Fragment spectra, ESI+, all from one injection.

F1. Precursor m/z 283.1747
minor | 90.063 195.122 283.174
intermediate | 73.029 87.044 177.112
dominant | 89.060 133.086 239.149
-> C12H26O7, seen as [M+H]+. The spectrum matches Hexaethylene glycol, OCCOCCOCCOCCOCCOCCO (MSI level 2). (Organic oxygen compounds / Organooxygen compounds). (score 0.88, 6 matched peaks). tR 0.1 min.
Annotated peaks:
m/z 87.044 C4H7O2+
m/z 89.060 C4H9O2+ (*CCOCCO)
m/z 133.086 C6H13O3+ (*CCOCCOCCO)
m/z 177.112 C8H17O4+ (*CCOCCOCCOCCO)
m/z 195.122 C8H19O5+ (*OCCOCCOCCOCCO)
m/z 239.149 C10H23O6+ loss of C2H4O
m/z 283.174 precursor

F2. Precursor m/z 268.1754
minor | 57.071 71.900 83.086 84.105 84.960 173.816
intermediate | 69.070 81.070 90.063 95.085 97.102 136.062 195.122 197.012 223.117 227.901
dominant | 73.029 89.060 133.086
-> Ion C11H26NO6+, likely [M+NH4]+ of C11H22O6; structure open. tR 0.1 min.
Annotated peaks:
m/z 57.071 C4H9+
m/z 69.070 C5H9+
m/z 73.029 C3H5O2+
m/z 81.070 C6H9+
m/z 83.086 C6H11+
m/z 89.060 C4H9O2+
m/z 95.085 C7H11+
m/z 97.102 C7H13+
m/z 133.086 C6H13O3+
m/z 195.122 C8H19O5+ loss of C3H7NO
m/z 223.117 C9H19O6+ loss of C2H7N
Chance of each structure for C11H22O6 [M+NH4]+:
CCOCCOCCOCCOCCOC=O (in silico) (0.10)
3-[2-[2-[2-(2-hydroxyethoxy)ethoxy]ethoxy]ethoxy]propanal, O=CCCOCCOCCOCCOCCO (0.09)
2-[2-[2-[2-(oxiran-2-ylmethoxy)ethoxy]ethoxy]ethoxy]ethanol, OCCOCCOCCOCCOCC1CO1 (0.04)
none of these (0.77)

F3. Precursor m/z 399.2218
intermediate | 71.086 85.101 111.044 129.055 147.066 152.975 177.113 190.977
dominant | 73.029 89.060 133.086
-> Ion C17H35O10+, likely [M+H]+ of C17H34O10; structure open. tR 0.1 min.
Annotated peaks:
m/z 71.086 C5H11+
m/z 73.029 C3H5O2+
m/z 85.101 C6H13+
m/z 89.060 C4H9O2+
m/z 111.044 C6H7O2+
m/z 129.055 C6H9O3+
m/z 133.086 C6H13O3+
m/z 147.066 C6H11O4+
m/z 177.113 C8H17O4+
Chance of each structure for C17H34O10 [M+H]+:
O=COCCOCCOCCOCCOCCOCCOCCOCCO (in silico) (0.17)
O=C(O)CCOCCOCCOCCOCCOCCOCCOCCO (0.15)
none of these (0.68)

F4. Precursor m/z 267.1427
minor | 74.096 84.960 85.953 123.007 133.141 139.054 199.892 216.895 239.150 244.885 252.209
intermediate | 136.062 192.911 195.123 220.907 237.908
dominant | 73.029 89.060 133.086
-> Ion C11H23O7+, likely [M+H]+ of C11H22O7; structure open. Class: Carboxylic acids and derivatives. tR 0.2 min.
Annotated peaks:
m/z 73.029 C3H5O2+
m/z 89.060 C4H9O2+
m/z 133.086 C6H13O3+
m/z 195.123 C8H19O5+ loss of C3H4O2
Chance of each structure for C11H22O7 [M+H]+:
O=COCCOCCOCCOCCOCCO (in silico) (0.22)
none of these (0.78)

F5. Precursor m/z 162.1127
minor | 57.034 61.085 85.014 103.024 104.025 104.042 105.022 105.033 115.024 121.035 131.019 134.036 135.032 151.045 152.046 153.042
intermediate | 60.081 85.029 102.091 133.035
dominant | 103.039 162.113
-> Composition C7H16NO3+; not identified further. Class: Organonitrogen compounds. tR 0.3 min.
Annotated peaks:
m/z 60.081 C3H10N+
m/z 85.029 C4H5O2+ loss of C3H11NO
m/z 102.091 C5H12NO+ loss of C2H4O2
m/z 103.039 C4H7O3+ loss of C3H9N
m/z 162.113 precursor

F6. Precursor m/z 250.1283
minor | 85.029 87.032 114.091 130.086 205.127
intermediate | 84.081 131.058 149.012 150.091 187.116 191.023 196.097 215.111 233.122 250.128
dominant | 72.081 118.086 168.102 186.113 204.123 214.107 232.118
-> Ion C10H20NO6+, likely [M+H]+ of C10H19NO6; structure open. Class: Carboxylic acids and derivatives. tR 0.3 min.
Annotated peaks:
m/z 72.081 C4H10N+
m/z 84.081 C5H10N+
m/z 118.086 C5H12NO2+
m/z 150.091 C9H12NO+
m/z 168.102 C9H14NO2+ loss of CH6O4
m/z 186.113 C9H16NO3+ loss of CH2O2 + H2O
m/z 196.097 C10H14NO3+ loss of 3 H2O
m/z 204.123 C9H18NO4+ loss of CH2O2
m/z 214.107 C10H16NO4+ loss of 2 H2O
m/z 232.118 C10H18NO5+ loss of H2O
m/z 250.128 precursor
Chance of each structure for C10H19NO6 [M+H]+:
CC(C)C(NCC1(O)OCC(O)C1O)C(=O)O (in silico) (0.14)
CC(C)C(NCC(=O)C(O)C(O)CO)C(=O)O (0.13)
O=C(O)CCCCNCC1(O)OCC(O)C1O (0.04)
none of these (0.69)

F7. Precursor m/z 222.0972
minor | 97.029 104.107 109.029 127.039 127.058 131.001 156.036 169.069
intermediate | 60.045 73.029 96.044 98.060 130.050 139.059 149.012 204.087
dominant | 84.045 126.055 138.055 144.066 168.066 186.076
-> Neutral formula C8H15NO6 ([M+H]+); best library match N-acetylglucosamine, SMILES OCC1OC(O)C(NC(C)=O)C(O)C1O. Alternative with the same formula: N-Acetyl-D-Mannosamine (CC(O)=NC(C=O)C(O)C(O)C(O)CO). Class: Organooxygen compounds. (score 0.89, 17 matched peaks). tR 0.3 min.
Annotated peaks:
m/z 60.045 C2H6NO+
m/z 84.045 C4H6NO+
m/z 96.044 C5H6NO+
m/z 97.029 C5H5O2+
m/z 98.060 C5H8NO+
m/z 109.029 C6H5O2+
m/z 126.055 C6H8NO2+ loss of C2H8O4
m/z 127.039 C6H7O3+ loss of C2H9NO3
m/z 138.055 C7H8NO2+ loss of CH8O4
m/z 144.066 C6H10NO3+ loss of C2H6O3
m/z 168.066 C8H10NO3+ loss of 3 H2O
m/z 186.076 C8H12NO4+ loss of 2 H2O
m/z 204.087 C8H14NO5+ loss of H2O

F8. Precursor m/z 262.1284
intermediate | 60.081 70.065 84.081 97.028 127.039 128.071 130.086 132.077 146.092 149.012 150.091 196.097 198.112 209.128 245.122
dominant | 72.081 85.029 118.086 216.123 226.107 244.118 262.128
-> Fragments are those of a acylcarnitine. Mass fits CAR 4:1;O2, C11H19NO6, as [M+H]+. The places of the oxygens and of any double bond are not determined. tR 0.3 min.
Annotated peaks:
m/z 60.081 C3H10N+
m/z 70.065 C4H8N+
m/z 72.081 C4H10N+
m/z 84.081 C5H10N+
m/z 85.029 C4H5O2+
m/z 97.028 C5H5O2+
m/z 118.086 C5H12NO2+
m/z 127.039 C6H7O3+
m/z 128.071 C6H10NO2+
m/z 130.086 C6H12NO2+
m/z 150.091 C9H12NO+
m/z 196.097 C10H14NO3+ loss of CH6O3
m/z 198.112 C10H16NO3+ loss of CH2O2 + H2O
m/z 216.123 C10H18NO4+ loss of CH2O2
m/z 226.107 C11H16NO4+ loss of 2 H2O
m/z 244.118 C11H18NO5+ loss of H2O
m/z 262.128 precursor

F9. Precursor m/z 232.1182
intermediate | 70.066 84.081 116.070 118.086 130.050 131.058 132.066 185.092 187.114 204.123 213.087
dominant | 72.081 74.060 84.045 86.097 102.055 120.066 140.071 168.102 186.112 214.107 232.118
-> Composition C10H18NO5+; not identified further. Class: Carboxylic acids and derivatives. tR 0.4 min.
Annotated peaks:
m/z 70.066 C4H8N+
m/z 72.081 C4H10N+
m/z 74.060 C3H8NO+
m/z 84.045 C4H6NO+
m/z 84.081 C5H10N+
m/z 86.097 C5H12N+
m/z 102.055 C4H8NO2+
m/z 116.070 C5H10NO2+
m/z 118.086 C5H12NO2+
m/z 120.066 C4H10NO3+
m/z 130.050 C5H8NO3+
m/z 132.066 C5H10NO3+
m/z 140.071 C7H10NO2+ loss of C3H8O3
m/z 168.102 C9H14NO2+ loss of CH2O2 + H2O
m/z 186.112 C9H16NO3+ loss of CH2O2
m/z 204.123 C9H18NO4+ loss of CO
m/z 214.107 C10H16NO4+ loss of H2O
m/z 232.118 precursor

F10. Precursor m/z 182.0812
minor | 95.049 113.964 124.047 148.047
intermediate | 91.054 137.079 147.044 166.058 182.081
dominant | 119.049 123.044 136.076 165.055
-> C9H11NO3, seen as [M+H]+. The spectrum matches Tyrosine, Oc1ccc(CC(N)C(=O)O)cc1 (MSI level 2). (Organic acids and derivatives > Carboxylic acids and derivatives). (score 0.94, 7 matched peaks). tR 0.4 min.
Annotated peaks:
m/z 91.054 C7H7+ loss of C2H5NO3
m/z 95.049 C6H7O+ loss of C3H5NO2
m/z 119.049 C8H7O+ loss of CH5NO2
m/z 123.044 C7H7O2+ loss of C2H5NO
m/z 136.076 C8H10NO+ loss of CH2O2
m/z 147.044 C9H7O2+ loss of H2O + NH3
m/z 165.055 C9H9O3+ loss of NH3
m/z 182.081 precursor

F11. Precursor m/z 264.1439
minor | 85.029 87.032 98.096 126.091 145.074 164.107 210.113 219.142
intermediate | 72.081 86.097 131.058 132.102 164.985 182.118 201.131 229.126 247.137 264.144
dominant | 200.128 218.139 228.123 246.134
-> Level 3: related to the [M+H]+ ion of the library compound, CC(C)CC(NC(C=O)C(O)C(O)C(O)CO)C(=O)O, with -CH2O (-30.0106 Da). Ion C11H22NO6+, neutral C11H21NO6. The scaffold is a hypothesis. tR 0.4 min.
Annotated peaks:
m/z 85.029 C4H5O2+
m/z 86.097 C5H12N+
m/z 98.096 C6H12N+
m/z 132.102 C6H14NO2+
m/z 164.107 C10H14NO+
m/z 182.118 C10H16NO2+ loss of CH6O4
m/z 200.128 C10H18NO3+ loss of CH2O2 + H2O
m/z 210.113 C11H16NO3+ loss of 3 H2O
m/z 218.139 C10H20NO4+ loss of CH2O2
m/z 228.123 C11H18NO4+ loss of 2 H2O
m/z 246.134 C11H20NO5+ loss of H2O
m/z 264.144 precursor

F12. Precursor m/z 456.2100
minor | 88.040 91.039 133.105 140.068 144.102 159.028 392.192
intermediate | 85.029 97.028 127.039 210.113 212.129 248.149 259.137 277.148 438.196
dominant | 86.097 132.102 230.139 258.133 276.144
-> Ion C18H34NO12+, likely [M+H]+ of C18H33NO12; structure open. tR 0.4 min.
Annotated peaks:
m/z 85.029 C4H5O2+
m/z 86.097 C5H12N+
m/z 88.040 C3H6NO2+
m/z 97.028 C5H5O2+
m/z 127.039 C6H7O3+
m/z 132.102 C6H14NO2+
m/z 210.113 C11H16NO3+
m/z 212.129 C11H18NO3+
m/z 230.139 C11H20NO4+
m/z 248.149 C11H22NO5+
m/z 258.133 C12H20NO5+
m/z 276.144 C12H22NO6+
m/z 438.196 C18H32NO11+ loss of H2O
Chance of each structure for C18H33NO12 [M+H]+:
CC(C)CC(NCC1(O)OCC(O)C(OC2OC(CO)C(O)C(O)C2O)C1O)C(=O)O (0.23)
CC(C)CC(NCC1(O)OC(CO)C(OC2OC(CO)C(O)C(O)C2O)C1O)C(=O)O (0.13)
none of these (0.64)

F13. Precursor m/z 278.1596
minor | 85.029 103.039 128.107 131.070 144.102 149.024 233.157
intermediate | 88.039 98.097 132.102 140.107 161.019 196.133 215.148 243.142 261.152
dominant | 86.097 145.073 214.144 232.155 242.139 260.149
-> Level 3: related to the [M+H]+ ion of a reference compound, CC(C)CC(NC(C=O)C(O)C(O)C(O)CO)C(=O)O, with -O (-15.9949 Da). Formula C12H23NO6, [M+H]+. The link is tentative. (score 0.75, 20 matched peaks). tR 0.5 min.
Annotated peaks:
m/z 85.029 C4H5O2+
m/z 86.097 C5H12N+
m/z 128.107 C7H14NO+
m/z 132.102 C6H14NO2+
m/z 140.107 C8H14NO+
m/z 196.133 C11H18NO2+ loss of CH6O4
m/z 214.144 C11H20NO3+ loss of CH2O2 + H2O
m/z 232.155 C11H22NO4+ loss of CH2O2
m/z 242.139 C12H20NO4+ loss of 2 H2O
m/z 260.149 C12H22NO5+ loss of H2O

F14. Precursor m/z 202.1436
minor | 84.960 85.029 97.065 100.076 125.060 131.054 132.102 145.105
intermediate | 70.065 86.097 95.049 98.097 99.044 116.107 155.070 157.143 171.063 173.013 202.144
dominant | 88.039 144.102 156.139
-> Ion C10H20NO3+, likely [M+H]+ of C10H19NO3; structure open. Class: Carboxylic acids and derivatives. tR 0.5 min.
Annotated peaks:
m/z 70.065 C4H8N+
m/z 85.029 C4H5O2+
m/z 86.097 C5H12N+
m/z 88.039 C3H6NO2+
m/z 95.049 C6H7O+
m/z 97.065 C6H9O+
m/z 98.097 C6H12N+
m/z 99.044 C5H7O2+
m/z 100.076 C5H10NO+
m/z 116.107 C6H14NO+ loss of C4H6O2
m/z 125.060 C7H9O2+ loss of C3H11NO
m/z 132.102 C6H14NO2+ loss of C4H6O
m/z 144.102 C7H14NO2+ loss of C3H6O
m/z 156.139 C9H18NO+ loss of CH2O2
m/z 202.144 precursor
Chance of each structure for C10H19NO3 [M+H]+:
CC(=O)CCNC(CC(C)C)C(=O)O (in silico) (0.19)
N-(5-Methyl-3-oxohexyl)alanine, CC(C)CC(=O)CCNC(C)C(=O)O (0.04)
none of these (0.77)

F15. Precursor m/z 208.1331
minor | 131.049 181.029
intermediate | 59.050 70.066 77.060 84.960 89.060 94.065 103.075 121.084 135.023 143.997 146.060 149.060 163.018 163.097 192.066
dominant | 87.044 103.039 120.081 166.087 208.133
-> Composition C12H18NO2+; not identified further. tR 0.6 min.
Annotated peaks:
m/z 59.050 C3H7O+
m/z 70.066 C4H8N+
m/z 77.060 C3H9O2+
m/z 87.044 C4H7O2+
m/z 94.065 C6H8N+
m/z 103.075 C5H11O2+
m/z 120.081 C8H10N+ loss of C4H8O2
m/z 131.049 C9H7O+ loss of C3H11NO
m/z 146.060 C9H8NO+ loss of C3H10O
m/z 149.060 C9H9O2+ loss of C3H9N
m/z 166.087 C9H12NO2+ loss of C3H6
m/z 208.133 precursor

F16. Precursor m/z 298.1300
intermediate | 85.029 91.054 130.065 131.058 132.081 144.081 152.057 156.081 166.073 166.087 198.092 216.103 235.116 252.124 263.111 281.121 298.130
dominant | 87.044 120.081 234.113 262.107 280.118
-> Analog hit: a known compound | O=CC(NC(Cc1ccccc1)C(=O)O)C(O)C(O)C(O)CO | [M+H]+ | delta -30.0106 | -CH2O. Likely C14H19NO6, observed as [M+H]+. The link is tentative. tR 0.6 min.
Annotated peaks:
m/z 85.029 C4H5O2+
m/z 87.044 C4H7O2+
m/z 91.054 C7H7+
m/z 120.081 C8H10N+
m/z 130.065 C9H8N+
m/z 132.081 C9H10N+
m/z 144.081 C10H10N+
m/z 156.081 C11H10N+
m/z 166.087 C9H12NO2+
m/z 198.092 C13H12NO+
m/z 216.103 C13H14NO2+ loss of CH6O4
m/z 234.113 C13H16NO3+ loss of CH2O2 + H2O
m/z 252.124 C13H18NO4+ loss of CH2O2
m/z 262.107 C14H16NO4+ loss of 2 H2O
m/z 280.118 C14H18NO5+ loss of H2O
m/z 298.130 precursor

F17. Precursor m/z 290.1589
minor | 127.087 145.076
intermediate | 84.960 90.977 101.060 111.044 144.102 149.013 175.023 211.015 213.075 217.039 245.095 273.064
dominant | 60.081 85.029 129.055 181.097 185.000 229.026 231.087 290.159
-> CAR 6:1;O2, C13H23NO6, [M+H]+; acylcarnitine by its class-specific fragments. Only the carbons, unsaturation and extra oxygens of the chain are known. tR 0.6 min.
Annotated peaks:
m/z 60.081 C3H10N+
m/z 85.029 C4H5O2+
m/z 101.060 C5H9O2+
m/z 111.044 C6H7O2+
m/z 129.055 C6H9O3+
m/z 144.102 C7H14NO2+
m/z 175.023 C6H7O6+
m/z 213.075 C10H13O5+ loss of C3H11NO
m/z 231.087 C10H15O6+ loss of C3H9N
m/z 290.159 precursor

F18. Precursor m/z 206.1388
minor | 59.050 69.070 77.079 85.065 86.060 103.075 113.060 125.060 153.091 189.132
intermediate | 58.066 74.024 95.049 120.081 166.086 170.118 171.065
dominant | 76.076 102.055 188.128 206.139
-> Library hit: Dexpanthenol; C9H19NO4; [M+H]+; CC(C)(CO)C(O)C(=O)NCCCO. (Lipids and lipid-like molecules > Fatty Acyls). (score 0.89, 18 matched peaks). tR 0.6 min.
Annotated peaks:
m/z 58.066 C3H8N+
m/z 59.050 C3H7O+
m/z 69.070 C5H9+
m/z 74.024 C2H4NO2+
m/z 76.076 C3H10NO+
m/z 85.065 C5H9O+
m/z 86.060 C4H8NO+
m/z 95.049 C6H7O+
m/z 102.055 C4H8NO2+ (*C(=O)NCCCO)
m/z 103.075 C5H11O2+ (*C(O)C(C)(C)CO)
m/z 113.060 C6H9O2+ loss of C3H11NO2
m/z 170.118 C9H16NO2+ loss of 2 H2O
m/z 188.128 C9H18NO3+ loss of H2O
m/z 206.139 precursor

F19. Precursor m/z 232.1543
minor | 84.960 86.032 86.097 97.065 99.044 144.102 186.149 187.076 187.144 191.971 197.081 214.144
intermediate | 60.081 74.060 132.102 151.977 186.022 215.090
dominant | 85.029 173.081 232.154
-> Lipid: CAR 4:0 (C11H21NO4, [M+H]+). The spectrum gives chain length, not branching or attachment site. tR 0.6 min.
Annotated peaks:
m/z 60.081 C3H10N+
m/z 74.060 C3H8NO+
m/z 85.029 C4H5O2+
m/z 132.102 C6H14NO2+
m/z 173.081 C8H13O4+ loss of C3H9N
m/z 232.154 precursor

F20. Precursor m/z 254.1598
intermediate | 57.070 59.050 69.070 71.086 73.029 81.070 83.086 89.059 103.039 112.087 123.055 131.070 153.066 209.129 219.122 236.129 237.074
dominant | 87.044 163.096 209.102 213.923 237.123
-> Ion C10H24NO6+, likely [M+NH4]+ of C10H20O6; structure open. tR 0.6 min.
Annotated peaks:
m/z 57.070 C4H9+
m/z 59.050 C3H7O+
m/z 69.070 C5H9+
m/z 71.086 C5H11+
m/z 73.029 C3H5O2+
m/z 81.070 C6H9+
m/z 83.086 C6H11+
m/z 87.044 C4H7O2+
m/z 89.059 C4H9O2+
m/z 103.039 C4H7O3+
m/z 131.070 C6H11O3+
m/z 163.096 C7H15O4+ loss of C3H9NO2
m/z 209.102 C8H17O6+ loss of C2H7N
m/z 219.122 C10H19O5+ loss of H2O + NH3

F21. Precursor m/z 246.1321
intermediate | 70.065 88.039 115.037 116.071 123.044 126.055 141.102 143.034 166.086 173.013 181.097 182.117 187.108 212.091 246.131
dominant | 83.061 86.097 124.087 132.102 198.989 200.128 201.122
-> Ion C11H20NO5+, likely [M+H]+ of C11H19NO5; structure open. Class: Carboxylic acids and derivatives. tR 0.6 min.
Annotated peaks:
m/z 70.065 C4H8N+
m/z 86.097 C5H12N+
m/z 88.039 C3H6NO2+
m/z 116.071 C5H10NO2+
m/z 123.044 C7H7O2+
m/z 126.055 C6H8NO2+
m/z 132.102 C6H14NO2+
m/z 143.034 C6H7O4+
m/z 166.086 C9H12NO2+ loss of C2H8O3
m/z 182.117 C10H16NO2+ loss of CH2O2 + H2O
m/z 200.128 C10H18NO3+ loss of CH2O2
m/z 212.091 C10H14NO4+ loss of CH6O
m/z 246.131 precursor

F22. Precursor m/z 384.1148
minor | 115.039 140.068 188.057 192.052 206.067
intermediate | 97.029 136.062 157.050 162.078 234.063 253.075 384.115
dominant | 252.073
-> Level 2: S-N6-succinyladenosine | C14H17N5O8 | [M+H]+ | O=C(O)CC(Nc1ncnc2c1ncn2C1OC(CO)C(O)C1O)C(=O)O. (Nucleosides, nucleotides, and analogues > Purine nucleosides). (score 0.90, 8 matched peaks). tR 0.7 min.
Annotated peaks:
m/z 115.039 C5H7O3+
m/z 162.078 C7H8N5+
m/z 234.063 C9H8N5O3+
m/z 252.073 C9H10N5O4+ (*n1cnc2c(NC(CC(=O)O)C(=O)O)ncnc21)
m/z 384.115 precursor

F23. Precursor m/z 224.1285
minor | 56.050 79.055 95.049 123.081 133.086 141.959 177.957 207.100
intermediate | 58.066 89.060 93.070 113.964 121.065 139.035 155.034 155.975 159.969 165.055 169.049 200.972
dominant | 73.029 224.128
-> Composition C12H18NO3+; not identified further. tR 0.7 min.
Annotated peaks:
m/z 56.050 C3H6N+
m/z 58.066 C3H8N+
m/z 73.029 C3H5O2+
m/z 79.055 C6H7+
m/z 93.070 C7H9+
m/z 95.049 C6H7O+
m/z 121.065 C8H9O+
m/z 123.081 C8H11O+
m/z 165.055 C9H9O3+ loss of C3H9N
m/z 224.128 precursor

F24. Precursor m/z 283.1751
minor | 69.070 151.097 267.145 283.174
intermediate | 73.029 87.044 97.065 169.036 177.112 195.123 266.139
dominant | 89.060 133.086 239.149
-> [M+H]+ of C12H26O7. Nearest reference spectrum Hexaethylene glycol, OCCOCCOCCOCCOCCOCCO; the fit is partial, so an isomer is as likely. (Organic oxygen compounds > Organooxygen compounds). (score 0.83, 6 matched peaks). tR 0.8 min.
Annotated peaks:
m/z 87.044 C4H7O2+
m/z 89.060 C4H9O2+
m/z 133.086 C6H13O3+
m/z 151.097 C6H15O4+
m/z 177.112 C8H17O4+
m/z 195.123 C8H19O5+ loss of C4H8O2
m/z 239.149 C10H23O6+ loss of C2H4O
m/z 283.174 precursor

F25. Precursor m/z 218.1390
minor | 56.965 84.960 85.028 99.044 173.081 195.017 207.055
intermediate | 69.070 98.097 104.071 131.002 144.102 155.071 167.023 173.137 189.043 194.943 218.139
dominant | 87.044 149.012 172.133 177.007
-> Composition C10H20NO4+; not identified further. Class: Carboxylic acids and derivatives. tR 0.9 min.
Annotated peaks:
m/z 69.070 C5H9+
m/z 85.028 C4H5O2+
m/z 87.044 C4H7O2+
m/z 98.097 C6H12N+
m/z 104.071 C4H10NO2+
m/z 144.102 C7H14NO2+ loss of C3H6O2
m/z 155.071 C8H11O3+ loss of C2H9NO
m/z 172.133 C9H18NO2+ loss of CH2O2
m/z 218.139 precursor

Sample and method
Organism or sample type: Homo sapiens
Mass spectrometer: Q Exactive
Sample metadata: extract: ethanol-water (9:1); method: C18 reverse phase, positive ESI, Q Exactive; time: day 5; material: feces
Keywords: SEED, untargeted metabolomics, fecal
